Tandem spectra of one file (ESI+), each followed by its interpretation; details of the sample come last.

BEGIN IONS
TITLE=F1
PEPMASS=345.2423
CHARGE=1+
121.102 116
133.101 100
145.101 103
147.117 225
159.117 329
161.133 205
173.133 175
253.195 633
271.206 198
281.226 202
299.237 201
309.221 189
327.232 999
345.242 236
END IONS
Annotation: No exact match. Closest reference: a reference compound, CC1(C(=O)O)CCCC2(C)C1CCC13CC(CCC21)C1(CO)OC31 ([M+H-H2O]+ 317.2111), shifted by +28.0313 (+C2H4). 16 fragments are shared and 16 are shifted. That gives C22H33O3+. Treat the relationship as a lead only. Eluted at 4.5 min.
Peaks:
- 345.242: precursor
- 327.232: C22H31O2+ (loss of H2O)
- 309.221: C22H29O+ (loss of 2 H2O)
- 299.237: C21H31O+ (loss of CH2O2)
- 281.226: C21H29+ (loss of CH2O2 + H2O)
- 271.206: C19H27O+ (loss of C3H6O2)
- 253.195: C19H25+ (loss of C3H8O3)
- 173.133: C13H17+
- 161.133: C12H17+
- 159.117: C12H15+
- 147.117: C11H15+
- 145.101: C11H13+
- 133.101: C10H13+
- 121.102: C9H13+

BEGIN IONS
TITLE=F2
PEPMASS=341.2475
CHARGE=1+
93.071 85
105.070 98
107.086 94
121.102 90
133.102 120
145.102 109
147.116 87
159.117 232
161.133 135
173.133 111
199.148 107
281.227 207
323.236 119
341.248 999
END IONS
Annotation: Composition C23H33O2+; not identified further. Likely class: Steroids and steroid derivatives. Eluted at 4.5 min.
Peaks:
- 341.248: precursor
- 281.227: C21H29+ (loss of C2H4O2)
- 199.148: C15H19+
- 173.133: C13H17+
- 161.133: C12H17+
- 159.117: C12H15+
- 147.116: C11H15+
- 145.102: C11H13+
- 133.102: C10H13+
- 121.102: C9H13+
- 107.086: C8H11+
- 105.070: C8H9+
- 93.071: C7H9+

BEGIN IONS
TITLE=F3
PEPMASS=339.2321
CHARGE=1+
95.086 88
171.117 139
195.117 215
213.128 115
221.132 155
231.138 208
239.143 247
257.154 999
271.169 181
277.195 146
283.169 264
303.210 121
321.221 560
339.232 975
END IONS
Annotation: Tentative composition C23H31O2+. Eluted at 4.6 min.
Peaks:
- 339.232: precursor
- 321.221: C23H29O+ (loss of H2O)
- 283.169: C19H23O2+ (loss of C4H8)
- 277.195: C21H25+ (loss of C2H6O2)
- 271.169: C18H23O2+ (loss of C5H8)
- 257.154: C17H21O2+ (loss of C6H10)
- 239.143: C17H19O+
- 231.138: C15H19O2+
- 221.132: C17H17+
- 213.128: C15H17O+
- 195.117: C15H15+
- 171.117: C13H15+
- 95.086: C7H11+

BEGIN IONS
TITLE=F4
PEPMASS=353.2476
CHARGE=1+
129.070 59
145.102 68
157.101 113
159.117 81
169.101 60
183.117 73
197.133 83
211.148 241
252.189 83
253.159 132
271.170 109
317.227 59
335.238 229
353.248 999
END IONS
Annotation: Composition C24H33O2+; not identified further. Likely class: Steroids and steroid derivatives. May be an in-source fragment. Eluted at 4.6 min.
Peaks:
- 353.248: precursor
- 335.238: C24H31O+ (loss of H2O)
- 317.227: C24H29+ (loss of 2 H2O)
- 271.170: C18H23O2+ (loss of C6H10)
- 253.159: C18H21O+
- 252.189: C19H24+•
- 211.148: C16H19+
- 197.133: C15H17+
- 183.117: C14H15+
- 169.101: C13H13+
- 159.117: C12H15+
- 157.101: C12H13+
- 145.102: C11H13+
- 129.070: C10H9+

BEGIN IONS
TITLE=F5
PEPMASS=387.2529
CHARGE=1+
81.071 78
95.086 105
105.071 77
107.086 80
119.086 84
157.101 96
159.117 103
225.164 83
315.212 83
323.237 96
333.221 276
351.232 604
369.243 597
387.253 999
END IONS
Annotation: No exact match. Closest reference: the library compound, CC(CCC(=O)O)C1CCC2C3C(=O)CC4CC(=O)CCC4(C)C3CCC12C ([M+H]+ 389.2686), shifted by -2.0157 (-H2). (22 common, 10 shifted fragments) That gives C24H34O4 ([M+H]+). The formula is firmer than the structure. Eluted at 4.7 min.
Peaks:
- 387.253: precursor
- 369.243: C24H33O3+ (loss of H2O)
- 351.232: C24H31O2+ (loss of 2 H2O)
- 333.221: C24H29O+ (loss of 3 H2O)
- 315.212: C24H27+ (loss of H8O4)
- 225.164: C17H21+
- 159.117: C12H15+
- 157.101: C12H13+
- 119.086: C9H11+
- 107.086: C8H11+
- 105.071: C8H9+
- 95.086: C7H11+
- 81.071: C6H9+

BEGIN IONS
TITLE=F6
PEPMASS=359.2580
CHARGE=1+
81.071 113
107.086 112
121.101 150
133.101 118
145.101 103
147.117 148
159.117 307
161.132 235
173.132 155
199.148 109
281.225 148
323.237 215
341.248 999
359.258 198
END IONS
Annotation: Composition C23H35O3+; not identified further. Likely class: Steroids and steroid derivatives. Eluted at 4.5 min.
Peaks:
- 359.258: precursor
- 341.248: C23H33O2+ (loss of H2O)
- 323.237: C23H31O+ (loss of 2 H2O)
- 199.148: C15H19+
- 173.132: C13H17+
- 161.132: C12H17+
- 159.117: C12H15+
- 147.117: C11H15+
- 145.101: C11H13+
- 133.101: C10H13+
- 121.101: C9H13+
- 107.086: C8H11+
- 81.071: C6H9+

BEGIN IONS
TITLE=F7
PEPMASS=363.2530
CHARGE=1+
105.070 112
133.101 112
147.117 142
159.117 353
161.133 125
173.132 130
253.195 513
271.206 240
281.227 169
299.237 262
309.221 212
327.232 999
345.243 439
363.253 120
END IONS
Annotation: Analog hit: aphidicolin | CC1(CO)C(O)CCC2(C)C1CCC1CC3CC12CCC3(O)CO | [M+H-H2O]+ | delta +42.0106 | +C2H2O. 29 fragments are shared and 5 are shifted. Ion formula C22H35O4+. Treat the relationship as a lead only. Eluted at 4.5 min.
Peaks:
- 363.253: precursor
- 345.243: C22H33O3+ (loss of H2O)
- 327.232: C22H31O2+ (loss of 2 H2O)
- 299.237: C21H31O+ (loss of CH2O2 + H2O)
- 173.132: C13H17+
- 161.133: C12H17+
- 159.117: C12H15+
- 147.117: C11H15+
- 133.101: C10H13+
- 105.070: C8H9+

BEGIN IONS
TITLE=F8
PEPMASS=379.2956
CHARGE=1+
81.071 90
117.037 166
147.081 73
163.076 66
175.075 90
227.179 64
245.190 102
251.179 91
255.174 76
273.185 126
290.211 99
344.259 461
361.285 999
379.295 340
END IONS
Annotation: Ion C22H39N2O3+, likely [M+H]+ of C22H38N2O3; structure open. Eluted at 4.5 min.
Peaks:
- 379.295: precursor
- 361.285: C22H37N2O2+ (loss of H2O)
- 344.259: C22H34NO2+ (loss of H2O + NH3)
- 251.179: C19H23+
- 245.190: C17H25O+
- 175.075: C11H11O2+
- 163.076: C10H11O2+
- 147.081: C10H11O+
- 81.071: C6H9+

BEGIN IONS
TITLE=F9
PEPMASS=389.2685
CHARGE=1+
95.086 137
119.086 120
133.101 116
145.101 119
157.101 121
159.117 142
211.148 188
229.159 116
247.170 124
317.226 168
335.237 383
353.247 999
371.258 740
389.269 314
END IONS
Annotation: Composition C24H37O4+; not identified further. Likely class: Steroids and steroid derivatives. Eluted at 4.7 min.
Peaks:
- 389.269: precursor
- 371.258: C24H35O3+ (loss of H2O)
- 353.247: C24H33O2+ (loss of 2 H2O)
- 335.237: C24H31O+ (loss of 3 H2O)
- 317.226: C24H29+ (loss of H8O4)
- 247.170: C16H23O2+
- 229.159: C16H21O+
- 211.148: C16H19+
- 159.117: C12H15+
- 157.101: C12H13+
- 145.101: C11H13+
- 133.101: C10H13+
- 119.086: C9H11+
- 95.086: C7H11+

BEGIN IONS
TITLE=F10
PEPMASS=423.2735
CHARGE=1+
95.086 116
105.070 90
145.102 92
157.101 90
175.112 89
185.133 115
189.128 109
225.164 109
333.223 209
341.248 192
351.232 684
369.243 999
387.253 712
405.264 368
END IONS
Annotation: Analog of 3a-7,12-diketo-cholanic-acid (CC(CCC(=O)O)C1CCC2C3C(=O)CC4CC(O)CCC4(C)C3CC(=O)C12C); mass difference +18.0106, +H2O. (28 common, 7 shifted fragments) Ion formula C24H39O6+. Likely change: water added: a hydrated form, or a less dehydrated ion of the same compound. Treat the relationship as a lead only. Eluted at 4.6 min.
Peaks:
- 405.264: C24H37O5+ (loss of H2O)
- 387.253: C24H35O4+ (loss of 2 H2O)
- 369.243: C24H33O3+ (loss of 3 H2O)
- 351.232: C24H31O2+ (loss of H8O4)
- 341.248: C23H33O2+ (loss of CH6O4)
- 333.223: C24H29O+ (loss of H10O5)
- 189.128: C13H17O+
- 185.133: C14H17+
- 175.112: C12H15O+
- 157.101: C12H13+
- 145.102: C11H13+
- 105.070: C8H9+
- 95.086: C7H11+

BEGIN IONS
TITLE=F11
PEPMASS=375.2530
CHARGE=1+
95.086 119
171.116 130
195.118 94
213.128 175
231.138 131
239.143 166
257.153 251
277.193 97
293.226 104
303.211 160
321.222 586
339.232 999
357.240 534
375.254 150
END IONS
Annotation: Composition C23H35O4+; not identified further. Likely class: Steroids and steroid derivatives. Eluted at 4.6 min.
Ranked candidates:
- CC(CC(=O)O)C1CCC2C3C(=O)CC4CC(O)CCC4(C)C3CC(O)C12C as [M+H-H2O]+: 40%
- CC12CCC(O)CC1CCC1C2CC(O)C2(C)C(C3=CC(=O)OC3)CCC12 as [M+H]+: 7%
- Digitoxigenin, CC12CCC(O)CC1CCC1C2CCC2(C)C(C3=CC(=O)OC3)CCC12O as [M+H]+: 4%
- CC12CCC(O)CC1CC(=O)C1C2CC(O)C2(C)C(CCCC(=O)O)CCC12 as [M+H-H2O]+: 3%
- none of these: 46%
Peaks:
- 375.254: precursor
- 339.232: C23H31O2+ (loss of 2 H2O)
- 321.222: C23H29O+ (loss of 3 H2O)
- 303.211: C23H27+ (loss of H8O4)
- 293.226: C22H29+ (loss of CH6O4)
- 257.153: C17H21O2+
- 231.138: C15H19O2+
- 213.128: C15H17O+
- 195.118: C15H15+
- 171.116: C13H15+
- 95.086: C7H11+

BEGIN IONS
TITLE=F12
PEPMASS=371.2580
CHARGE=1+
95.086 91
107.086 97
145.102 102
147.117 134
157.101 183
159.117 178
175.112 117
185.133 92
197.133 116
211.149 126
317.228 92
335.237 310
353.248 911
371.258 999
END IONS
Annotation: Composition C24H35O3+; not identified further. Likely class: Steroids and steroid derivatives. Eluted at 4.7 min.
Peaks:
- 371.258: precursor
- 353.248: C24H33O2+ (loss of H2O)
- 335.237: C24H31O+ (loss of 2 H2O)
- 317.228: C24H29+ (loss of 3 H2O)
- 211.149: C16H19+
- 197.133: C15H17+
- 185.133: C14H17+
- 175.112: C12H15O+
- 159.117: C12H15+
- 157.101: C12H13+
- 147.117: C11H15+
- 145.102: C11H13+
- 107.086: C8H11+
- 95.086: C7H11+

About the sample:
Sample origin: Mus musculus
MS platform: Q Exactive
Material: feces
Health: healthy
Diet phase: returned to normal diet
Method: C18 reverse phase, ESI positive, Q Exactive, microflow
Treatment: normal diet (control)
Extract: methanol-water (4:1)
Time: day 12
Data set: 09182020 Mouse diet study microflow
MassIVE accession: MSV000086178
